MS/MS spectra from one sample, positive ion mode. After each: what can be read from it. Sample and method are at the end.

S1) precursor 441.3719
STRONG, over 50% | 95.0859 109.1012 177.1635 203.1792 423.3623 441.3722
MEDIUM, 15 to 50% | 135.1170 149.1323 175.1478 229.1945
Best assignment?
Fragment formulas: 423.3623 C30H47O+, 109.1012 C8H13+, 95.0859 C7H11+. The ion is C30H49O2+. RT 5.7 min.

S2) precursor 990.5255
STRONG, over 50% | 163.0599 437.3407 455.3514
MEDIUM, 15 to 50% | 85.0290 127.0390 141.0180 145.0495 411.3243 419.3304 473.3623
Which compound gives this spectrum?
Likely formula C48H76O20 ([M+NH4]+, ion C48H80NO20+). RT 5.9 min.

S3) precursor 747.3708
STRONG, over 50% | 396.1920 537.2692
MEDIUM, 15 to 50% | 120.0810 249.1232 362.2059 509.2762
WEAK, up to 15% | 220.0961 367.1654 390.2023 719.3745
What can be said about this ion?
Not annotated. RT 5.9 min.

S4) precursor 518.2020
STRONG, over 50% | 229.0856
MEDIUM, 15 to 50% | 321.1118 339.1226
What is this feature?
Likely formula C26H28O10 ([M+NH4]+, ion C26H32NO10+). RT 6.0 min.

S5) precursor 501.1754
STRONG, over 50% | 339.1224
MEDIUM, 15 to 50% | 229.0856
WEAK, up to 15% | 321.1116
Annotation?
Assigned ions: 339.1224 C20H19O5+, 321.1116 C20H17O4+, 229.0856 C14H13O3+. The ion is C26H29O10+. RT 6.0 min.

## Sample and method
Source given for the study: Viridiplantae
Instrument: Orbitrap Fusion
This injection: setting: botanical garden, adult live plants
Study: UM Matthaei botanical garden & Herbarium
